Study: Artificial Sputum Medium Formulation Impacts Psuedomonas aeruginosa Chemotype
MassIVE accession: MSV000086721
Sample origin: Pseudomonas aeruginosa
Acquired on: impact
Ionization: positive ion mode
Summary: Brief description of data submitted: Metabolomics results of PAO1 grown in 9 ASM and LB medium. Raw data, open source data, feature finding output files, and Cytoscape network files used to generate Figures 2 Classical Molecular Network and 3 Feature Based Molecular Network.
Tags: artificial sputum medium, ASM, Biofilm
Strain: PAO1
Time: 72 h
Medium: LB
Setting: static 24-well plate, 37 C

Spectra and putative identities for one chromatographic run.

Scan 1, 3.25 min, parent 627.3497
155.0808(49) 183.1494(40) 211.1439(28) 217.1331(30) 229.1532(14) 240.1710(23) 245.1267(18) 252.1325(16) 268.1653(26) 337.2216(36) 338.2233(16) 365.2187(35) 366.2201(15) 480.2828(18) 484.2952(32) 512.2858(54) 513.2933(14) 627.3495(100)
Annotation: Ion C32H47N6O7+, likely [M+H]+ of C32H46N6O7; structure open.
Possible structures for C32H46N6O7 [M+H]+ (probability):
- Isoleucine, L-prolyl-phenylalanyl-prolylglycyl-prolyl-, CCC(C)C(NC(=O)C1CCCN1C(=O)CNC(=O)C1CCCN1C(=O)C(Cc1ccccc1)NC(=O)C1CCCN1)C(=O)O 0.14
- CC(C)CC(NC(=O)C1CCCN1C(=O)CNC(=O)C1CCCN1C(=O)C(N)Cc1ccccc1)C(=O)N1CCCC1C(=O)O (in silico) 0.05
- CCC(C)C(NC(=O)C1CCCN1C(=O)CNC(=O)C1CCCN1C(=O)C(N)Cc1ccccc1)C(=O)N1CCCC1C(=O)O (in silico) 0.03
- not listed 0.78
Peak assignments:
- m/z 155.0808 C7H11N2O2+
- m/z 183.1494 C10H19N2O+
- m/z 211.1439 C11H19N2O2+
- m/z 217.1331 C13H17N2O+
- m/z 229.1532 C11H21N2O3+
- m/z 240.1710 C12H22N3O2+
- m/z 245.1267 C14H17N2O2+
- m/z 268.1653 C13H22N3O3+
- m/z 484.2952 C31H38N3O2+ loss of CH9N3O5
- m/z 512.2858 C27H38N5O5+ loss of C5H9NO2
- m/z 627.3495 C32H47N6O7+ precursor

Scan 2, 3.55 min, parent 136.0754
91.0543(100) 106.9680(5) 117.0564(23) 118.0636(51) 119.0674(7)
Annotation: Ion formula C8H10NO+; adduct and structure open. Class: Organooxygen compounds.
Peak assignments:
- m/z 91.0543 C7H7+ loss of CH3NO
- m/z 117.0564 C8H7N+•

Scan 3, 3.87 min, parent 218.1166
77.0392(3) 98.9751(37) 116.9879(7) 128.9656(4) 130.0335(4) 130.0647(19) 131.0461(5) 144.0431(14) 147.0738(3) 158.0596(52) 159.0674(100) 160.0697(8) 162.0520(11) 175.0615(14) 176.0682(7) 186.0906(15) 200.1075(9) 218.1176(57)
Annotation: Ion C13H16NO2+, likely [M+H]+ of C13H15NO2; structure open.
Possible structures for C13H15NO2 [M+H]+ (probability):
- 2-butyl-1-hydroxyquinolin-4-one, CCCCc1cc(=O)c2ccccc2n1O 0.10
- CC(C)Cc1cc(=O)c2ccccc2n1O (in silico) 0.05
- not listed 0.85
Peak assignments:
- m/z 130.0647 C9H8N+ loss of C4H8O2
- m/z 144.0431 C9H6NO+ loss of C4H10O
- m/z 158.0596 C10H8NO+ loss of C3H8O
- m/z 159.0674 C10H9NO+•
- m/z 175.0615 C10H9NO2+•
- m/z 186.0906 C12H12NO+ loss of CH4O
- m/z 200.1075 C13H14NO+ loss of H2O
- m/z 218.1176 C13H16NO2+ precursor

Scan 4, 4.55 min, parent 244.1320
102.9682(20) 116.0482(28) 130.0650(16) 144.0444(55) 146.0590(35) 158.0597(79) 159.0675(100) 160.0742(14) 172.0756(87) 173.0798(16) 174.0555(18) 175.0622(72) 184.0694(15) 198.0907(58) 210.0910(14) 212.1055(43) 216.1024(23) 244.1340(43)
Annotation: Ion formula C15H18NO2+; adduct and structure open. Class: Quinolines and derivatives.
Peak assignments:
- m/z 116.0482 C8H6N+ loss of C7H12O2
- m/z 130.0650 C9H8N+ loss of C6H10O2
- m/z 144.0444 C9H6NO+ loss of C6H12O
- m/z 146.0590 C9H8NO+ loss of C6H10O
- m/z 158.0597 C10H8NO+ loss of C5H10O
- m/z 159.0675 C10H9NO+•
- m/z 160.0742 C10H10NO+ loss of C5H8O
- m/z 172.0756 C11H10NO+ loss of C4H8O
- m/z 174.0555 C10H8NO2+ loss of C5H10
- m/z 175.0622 C10H9NO2+•
- m/z 198.0907 C13H12NO+ loss of C2H6O
- m/z 210.0910 C14H12NO+ loss of CH6O
- m/z 212.1055 C14H14NO+ loss of CH4O
- m/z 216.1024 C13H14NO2+ loss of C2H4
- m/z 244.1340 C15H18NO2+ precursor

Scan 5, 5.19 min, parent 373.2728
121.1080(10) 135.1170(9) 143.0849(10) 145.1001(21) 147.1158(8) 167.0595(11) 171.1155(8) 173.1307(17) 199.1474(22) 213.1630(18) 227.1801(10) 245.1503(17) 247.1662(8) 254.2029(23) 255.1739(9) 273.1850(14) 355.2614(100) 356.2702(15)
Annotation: Ion formula C24H37O3+; adduct and structure open. Class: Steroids and steroid derivatives.
Peak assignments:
- m/z 135.1170 C10H15+
- m/z 143.0849 C11H11+
- m/z 145.1001 C11H13+
- m/z 147.1158 C11H15+
- m/z 171.1155 C13H15+
- m/z 199.1474 C15H19+ loss of C9H18O3
- m/z 213.1630 C16H21+ loss of C8H16O3
- m/z 227.1801 C17H23+ loss of C7H14O3
- m/z 254.2029 C19H26+•
- m/z 255.1739 C18H23O+ loss of C6H14O2
- m/z 273.1850 C18H25O2+ loss of C6H12O
- m/z 355.2614 C24H35O2+ loss of H2O
- m/z 356.2702 C24H36O2+•

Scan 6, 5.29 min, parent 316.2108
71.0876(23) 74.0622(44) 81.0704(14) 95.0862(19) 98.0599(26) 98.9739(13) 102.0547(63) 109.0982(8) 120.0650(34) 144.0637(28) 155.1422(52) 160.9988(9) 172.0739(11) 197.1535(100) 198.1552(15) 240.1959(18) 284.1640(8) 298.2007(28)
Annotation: Level 3: C16H29NO5 | [M+H]+ | CCCCCCCCCC(=O)CC(=O)NC(CCO)C(=O)O or isomer.
Peak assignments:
- m/z 81.0704 C6H9+
- m/z 95.0862 C7H11+
- m/z 98.0599 C5H8NO+
- m/z 102.0547 C4H8NO2+
- m/z 120.0650 C4H10NO3+ loss of C12H20O2
- m/z 155.1422 C10H19O+ loss of C6H11NO4
- m/z 197.1535 C12H21O2+ loss of C4H9NO3
- m/z 240.1959 C14H26NO2+ loss of C2H4O3
- m/z 298.2007 C16H28NO4+ loss of H2O

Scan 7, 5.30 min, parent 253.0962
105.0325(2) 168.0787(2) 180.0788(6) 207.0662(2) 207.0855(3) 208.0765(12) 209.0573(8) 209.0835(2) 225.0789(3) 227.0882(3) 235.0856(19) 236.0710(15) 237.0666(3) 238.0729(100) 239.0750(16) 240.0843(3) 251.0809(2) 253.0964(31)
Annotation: Ion C15H13N2O2+, likely [M+H]+ of C15H12N2O2; structure open. Class: Anthracenes.
Possible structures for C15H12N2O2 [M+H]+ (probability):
- 1-amino-4-(methylamino)anthracene-9,10-dione, CNc1ccc(N)c2c1C(=O)c1ccccc1C2=O 0.35
- 1,3-diamino-2-methylanthracene-9,10-dione, Cc1c(N)cc2c(c1N)C(=O)c1ccccc1C2=O 0.03
- 1-amino-2-(methylamino)anthracene-9,10-dione, CNc1ccc2c(c1N)C(=O)c1ccccc1C2=O 0.03
- not listed 0.59
Peak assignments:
- m/z 208.0765 C14H10NO+ loss of CH3NO
- m/z 235.0856 C15H11N2O+ loss of H2O
- m/z 236.0710 C15H10NO2+ loss of NH3
- m/z 238.0729 C14H10N2O2+•
- m/z 253.0964 C15H13N2O2+ precursor

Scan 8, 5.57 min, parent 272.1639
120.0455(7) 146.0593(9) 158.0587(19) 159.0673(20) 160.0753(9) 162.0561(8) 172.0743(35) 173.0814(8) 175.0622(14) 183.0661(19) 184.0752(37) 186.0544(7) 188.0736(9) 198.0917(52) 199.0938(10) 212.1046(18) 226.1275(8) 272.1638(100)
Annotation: [M+H]+ of C17H21NO2. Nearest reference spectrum HMHQ-N-oxide:db, CCCCC=CCc1c(C)c(O)c2ccccc2[n+]1[O-]; the fit is partial, so an isomer is as likely.
Peak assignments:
- m/z 146.0593 C9H8NO+ loss of C8H14O
- m/z 158.0587 C10H8NO+ loss of C7H14O
- m/z 159.0673 C10H9NO+•
- m/z 160.0753 C10H10NO+ loss of C7H12O
- m/z 172.0743 C11H10NO+ loss of C6H12O
- m/z 183.0661 C12H9NO+•
- m/z 184.0752 C12H10NO+ loss of C5H12O
- m/z 198.0917 C13H12NO+ loss of C4H10O
- m/z 272.1638 C17H22NO2+ precursor

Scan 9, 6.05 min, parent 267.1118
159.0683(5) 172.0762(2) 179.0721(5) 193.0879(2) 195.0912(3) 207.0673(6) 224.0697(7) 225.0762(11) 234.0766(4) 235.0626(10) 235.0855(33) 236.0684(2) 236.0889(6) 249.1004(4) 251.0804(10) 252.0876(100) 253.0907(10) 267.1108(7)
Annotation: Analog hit: 1-(Methylamino)-4-(2-hydroxyethylamino)anthraquinone | CNc1ccc(NCCO)c2c1C(=O)c1ccccc1C2=O | [M+H]+ | delta -30.0106 | -CH2O. Likely C16H14N2O2, observed as [M+H]+. The scaffold is a hypothesis.
Peak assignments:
- m/z 224.0697 C14H10NO2+ loss of C2H5N
- m/z 235.0626 C15H9NO2+•
- m/z 235.0855 C15H11N2O+ loss of CH4O
- m/z 249.1004 C16H13N2O+ loss of H2O
- m/z 251.0804 C15H11N2O2+ loss of CH4
- m/z 252.0876 C15H12N2O2+•
- m/z 267.1108 C16H15N2O2+ precursor

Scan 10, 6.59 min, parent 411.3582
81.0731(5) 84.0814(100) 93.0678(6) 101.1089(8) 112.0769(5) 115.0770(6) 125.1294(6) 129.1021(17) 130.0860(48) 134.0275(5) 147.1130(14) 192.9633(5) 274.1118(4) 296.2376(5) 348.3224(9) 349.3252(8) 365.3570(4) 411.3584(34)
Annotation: Ion C24H47N2O3+, likely [M+H]+ of C24H46N2O3; structure open.
Peak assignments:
- m/z 84.0814 C5H10N+
- m/z 129.1021 C6H13N2O+
- m/z 130.0860 C6H12NO2+
- m/z 147.1130 C6H15N2O2+
- m/z 411.3584 C24H47N2O3+ precursor

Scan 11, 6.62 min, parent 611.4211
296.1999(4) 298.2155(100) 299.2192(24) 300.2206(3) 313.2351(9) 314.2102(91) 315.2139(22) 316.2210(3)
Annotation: Not annotated.

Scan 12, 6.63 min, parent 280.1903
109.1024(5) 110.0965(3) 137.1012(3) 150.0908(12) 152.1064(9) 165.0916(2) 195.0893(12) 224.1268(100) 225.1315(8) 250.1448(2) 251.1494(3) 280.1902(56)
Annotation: Ion C16H26NO3+, likely [M+H]+ of C16H25NO3; structure open.
Peak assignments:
- m/z 150.0908 C9H12NO+ loss of C7H14O2
- m/z 152.1064 C9H14NO+ loss of C7H12O2
- m/z 195.0893 C10H13NO3+•
- m/z 224.1268 C12H18NO3+ loss of C4H8
- m/z 280.1902 C16H26NO3+ precursor

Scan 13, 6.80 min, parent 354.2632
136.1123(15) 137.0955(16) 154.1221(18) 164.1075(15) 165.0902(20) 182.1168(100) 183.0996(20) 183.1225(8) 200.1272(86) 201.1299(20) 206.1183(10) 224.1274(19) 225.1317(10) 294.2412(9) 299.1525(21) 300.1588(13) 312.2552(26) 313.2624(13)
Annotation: Ion formula C20H36NO4+; adduct and structure open.
Peak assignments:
- m/z 136.1123 C9H14N+
- m/z 137.0955 C9H13O+
- m/z 154.1221 C9H16NO+
- m/z 164.1075 C10H14NO+ loss of C10H22O3
- m/z 165.0902 C10H13O2+ loss of C10H23NO2
- m/z 182.1168 C10H16NO2+ loss of C10H20O2
- m/z 200.1272 C10H18NO3+ loss of C10H18O
- m/z 224.1274 C12H18NO3+ loss of C8H18O
- m/z 294.2412 C18H32NO2+ loss of C2H4O2

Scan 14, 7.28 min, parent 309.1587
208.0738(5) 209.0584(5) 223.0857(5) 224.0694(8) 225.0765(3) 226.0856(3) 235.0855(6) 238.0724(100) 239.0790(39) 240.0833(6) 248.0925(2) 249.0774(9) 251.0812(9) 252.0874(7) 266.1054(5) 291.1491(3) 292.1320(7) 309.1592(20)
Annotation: Ion C19H21N2O2+, likely [M+H]+ of C19H20N2O2; structure open. Class: Anthracenes.
Possible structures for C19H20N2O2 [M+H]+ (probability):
- 1-amino-4-(pentylamino)anthracene-9,10-dione, CCCCCNc1ccc(N)c2c1C(=O)c1ccccc1C2=O 0.07
- CC(C)CCNc1ccc(N)c2c1C(=O)c1ccccc1C2=O (in silico) 0.05
- not listed 0.88
Peak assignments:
- m/z 208.0738 C14H10NO+ loss of C5H11NO
- m/z 209.0584 C14H9O2+ loss of C5H12N2
- m/z 223.0857 C14H11N2O+ loss of C5H10O
- m/z 224.0694 C14H10NO2+ loss of C5H11N
- m/z 235.0855 C15H11N2O+ loss of C4H10O
- m/z 238.0724 C14H10N2O2+•
- m/z 251.0812 C15H11N2O2+ loss of C4H10
- m/z 292.1320 C19H18NO2+ loss of NH3
- m/z 309.1592 C19H21N2O2+ precursor

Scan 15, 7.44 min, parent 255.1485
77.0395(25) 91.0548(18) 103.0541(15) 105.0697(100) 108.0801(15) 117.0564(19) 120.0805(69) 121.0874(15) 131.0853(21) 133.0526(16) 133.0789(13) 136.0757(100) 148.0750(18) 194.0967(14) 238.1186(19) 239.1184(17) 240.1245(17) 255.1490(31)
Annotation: Ion C16H19N2O+, likely [M+H]+ of C16H18N2O; structure open.
Peak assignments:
- m/z 91.0548 C7H7+ loss of C9H12N2O
- m/z 103.0541 C8H7+ loss of C8H12N2O
- m/z 105.0697 C8H9+ loss of C8H10N2O
- m/z 108.0801 C7H10N+ loss of C9H9NO
- m/z 117.0564 C8H7N+•
- m/z 120.0805 C8H10N+ loss of C8H9NO
- m/z 121.0874 C8H11N+•
- m/z 131.0853 C10H11+ loss of C6H8N2O
- m/z 133.0526 C8H7NO+•
- m/z 136.0757 C8H10NO+ loss of C8H9N
- m/z 148.0750 C9H10NO+ loss of C7H9N
- m/z 194.0967 C14H12N+ loss of C2H7NO
- m/z 239.1184 C15H15N2O+ loss of CH4
- m/z 240.1245 C15H16N2O+•
- m/z 255.1490 C16H19N2O+ precursor

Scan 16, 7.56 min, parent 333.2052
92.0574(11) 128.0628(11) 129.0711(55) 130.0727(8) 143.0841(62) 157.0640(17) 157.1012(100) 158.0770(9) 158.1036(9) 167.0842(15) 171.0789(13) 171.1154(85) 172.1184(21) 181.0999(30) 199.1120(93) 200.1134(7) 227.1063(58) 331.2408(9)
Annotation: Ion C20H29O4+, likely [M+H]+ of C20H28O4; structure open.
Peak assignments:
- m/z 128.0628 C10H8+•
- m/z 143.0841 C11H11+ loss of C9H18O4
- m/z 157.0640 C11H9O+ loss of C9H20O3
- m/z 157.1012 C12H13+ loss of C8H16O4
- m/z 167.0842 C13H11+ loss of C7H18O4
- m/z 171.0789 C12H11O+ loss of C8H18O3
- m/z 171.1154 C13H15+ loss of C7H14O4
- m/z 181.0999 C14H13+ loss of C6H16O4
- m/z 199.1120 C14H15O+ loss of C6H14O3

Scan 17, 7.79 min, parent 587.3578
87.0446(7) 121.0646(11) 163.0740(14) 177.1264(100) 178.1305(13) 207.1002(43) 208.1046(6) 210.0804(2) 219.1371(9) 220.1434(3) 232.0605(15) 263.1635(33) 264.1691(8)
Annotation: Level 3: C34H50O8 | [M+H]+ | Cc1cc(CCC(=O)OCCOCCOCCOC(=O)CCc2cc(C)c(O)c(C(C)(C)C)c2)cc(C(C)(C)C)c1O or isomer.
Peak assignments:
- m/z 87.0446 C4H7O2+
- m/z 121.0646 C8H9O+
- m/z 163.0740 C10H11O2+
- m/z 177.1264 C12H17O+
- m/z 207.1002 C12H15O3+
- m/z 219.1371 C14H19O2+
- m/z 263.1635 C16H23O3+

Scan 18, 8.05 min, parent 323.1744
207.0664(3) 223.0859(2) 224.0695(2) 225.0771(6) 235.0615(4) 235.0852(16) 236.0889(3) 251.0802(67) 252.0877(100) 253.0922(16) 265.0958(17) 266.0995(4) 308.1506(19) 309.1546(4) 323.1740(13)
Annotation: Ion formula C20H23N2O2+; adduct and structure open.
Peak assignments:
- m/z 235.0852 C15H11N2O+ loss of C5H12O
- m/z 251.0802 C15H11N2O2+ loss of C5H12
- m/z 252.0877 C15H12N2O2+•
- m/z 265.0958 C16H13N2O2+ loss of C4H10
- m/z 308.1506 C19H20N2O2+•
- m/z 323.1740 C20H23N2O2+ precursor

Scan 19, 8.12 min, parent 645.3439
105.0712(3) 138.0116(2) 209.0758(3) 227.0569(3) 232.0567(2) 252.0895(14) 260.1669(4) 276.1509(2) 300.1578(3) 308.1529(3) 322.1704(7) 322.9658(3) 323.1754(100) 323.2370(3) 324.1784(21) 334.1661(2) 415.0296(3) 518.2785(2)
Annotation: Ion formula C40H45N4O4+; adduct and structure open. Class: Anthracenes.
Peak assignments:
- m/z 252.0895 C15H12N2O2+•
- m/z 323.1754 C20H23N2O2+

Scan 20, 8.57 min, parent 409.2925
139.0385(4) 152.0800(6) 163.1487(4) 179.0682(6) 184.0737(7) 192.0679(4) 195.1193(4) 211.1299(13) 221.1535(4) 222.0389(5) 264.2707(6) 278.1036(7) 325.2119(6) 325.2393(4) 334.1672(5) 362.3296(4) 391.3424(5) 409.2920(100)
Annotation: Not annotated.

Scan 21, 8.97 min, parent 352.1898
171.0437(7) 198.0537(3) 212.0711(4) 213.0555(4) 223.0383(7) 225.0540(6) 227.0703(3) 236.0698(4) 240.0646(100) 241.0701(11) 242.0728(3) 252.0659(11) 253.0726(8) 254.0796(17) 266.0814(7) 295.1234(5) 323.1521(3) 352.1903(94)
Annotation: Ion formula C22H26NO3+; adduct and structure open.
Peak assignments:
- m/z 171.0437 C11H7O2+ loss of C11H19NO
- m/z 225.0540 C14H9O3+ loss of C8H17N
- m/z 240.0646 C14H10NO3+ loss of C8H16
- m/z 252.0659 C15H10NO3+ loss of C7H16
- m/z 254.0796 C15H12NO3+ loss of C7H14
- m/z 266.0814 C16H12NO3+ loss of C6H14
- m/z 352.1903 C22H26NO3+ precursor

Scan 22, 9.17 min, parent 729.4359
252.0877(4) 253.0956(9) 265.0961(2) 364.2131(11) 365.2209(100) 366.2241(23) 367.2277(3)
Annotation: Ion formula C46H57N4O4+; adduct and structure open. Class: Anthracenes.
Peak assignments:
- m/z 253.0956 C15H13N2O2+
- m/z 364.2131 C23H28N2O2+•
- m/z 365.2209 C23H29N2O2+

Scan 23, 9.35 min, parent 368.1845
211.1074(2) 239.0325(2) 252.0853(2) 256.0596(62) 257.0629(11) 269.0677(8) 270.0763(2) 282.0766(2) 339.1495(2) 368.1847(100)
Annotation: Ion C22H26NO4+, likely [M+H]+ of C22H25NO4; structure open. Class: Anthracenes.
Peak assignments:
- m/z 256.0596 C14H10NO4+ loss of C8H16
- m/z 269.0677 C15H11NO4+•
- m/z 368.1847 C22H26NO4+ precursor

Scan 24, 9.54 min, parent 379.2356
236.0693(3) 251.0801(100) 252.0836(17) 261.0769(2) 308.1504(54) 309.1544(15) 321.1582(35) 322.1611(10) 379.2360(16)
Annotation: Ion formula C24H31N2O2+; adduct and structure open. Class: Anthracenes.
Peak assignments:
- m/z 251.0801 C15H11N2O2+ loss of C9H20
- m/z 308.1504 C19H20N2O2+•
- m/z 321.1582 C20H21N2O2+ loss of C4H10
- m/z 379.2360 C24H31N2O2+ precursor

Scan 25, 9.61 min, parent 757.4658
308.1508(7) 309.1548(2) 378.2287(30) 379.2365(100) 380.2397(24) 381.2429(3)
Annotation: Ion formula C48H61N4O4+; adduct and structure open.
Peak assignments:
- m/z 378.2287 C24H30N2O2+•
- m/z 379.2365 C24H31N2O2+

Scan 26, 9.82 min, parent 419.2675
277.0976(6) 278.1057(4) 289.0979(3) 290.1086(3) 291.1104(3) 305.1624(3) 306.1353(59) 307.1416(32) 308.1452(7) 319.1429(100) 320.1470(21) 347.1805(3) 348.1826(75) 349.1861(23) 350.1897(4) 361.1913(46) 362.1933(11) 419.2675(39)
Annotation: Ion C27H35N2O2+, likely [M+H]+ of C27H34N2O2; structure open.
Peak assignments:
- m/z 277.0976 C17H13N2O2+ loss of C10H22
- m/z 306.1353 C19H18N2O2+•
- m/z 307.1416 C19H19N2O2+ loss of C8H16
- m/z 319.1429 C20H19N2O2+ loss of C7H16
- m/z 348.1826 C22H24N2O2+•
- m/z 361.1913 C23H25N2O2+ loss of C4H10
- m/z 419.2675 C27H35N2O2+ precursor

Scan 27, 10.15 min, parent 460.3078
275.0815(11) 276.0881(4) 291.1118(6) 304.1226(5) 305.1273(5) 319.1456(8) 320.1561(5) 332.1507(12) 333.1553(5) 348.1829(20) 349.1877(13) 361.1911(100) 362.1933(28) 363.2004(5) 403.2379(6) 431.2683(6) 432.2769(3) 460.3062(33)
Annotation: No confident match or formula.

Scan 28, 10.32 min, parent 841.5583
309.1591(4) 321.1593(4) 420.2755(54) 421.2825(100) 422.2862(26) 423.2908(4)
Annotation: Ion formula C54H73N4O4+; adduct and structure open. Class: Anthracenes.
Peak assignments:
- m/z 321.1593 C20H21N2O2+
- m/z 420.2755 C27H36N2O2+•

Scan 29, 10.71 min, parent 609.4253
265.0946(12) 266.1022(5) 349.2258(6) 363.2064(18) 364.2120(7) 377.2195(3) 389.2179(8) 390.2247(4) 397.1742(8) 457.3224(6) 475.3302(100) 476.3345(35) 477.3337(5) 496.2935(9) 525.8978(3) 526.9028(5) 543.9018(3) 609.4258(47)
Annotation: Ion C37H57N2O5+, likely [M+H]+ of C37H56N2O5; structure open. Class: Anthracenes.
Peak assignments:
- m/z 265.0946 C16H13N2O2+
- m/z 266.1022 C13H16NO5+
- m/z 349.2258 C23H29N2O+
- m/z 363.2064 C23H27N2O2+
- m/z 397.1742 C22H25N2O5+
- m/z 475.3302 C31H43N2O2+ loss of C6H14O3
- m/z 609.4258 C37H57N2O5+ precursor
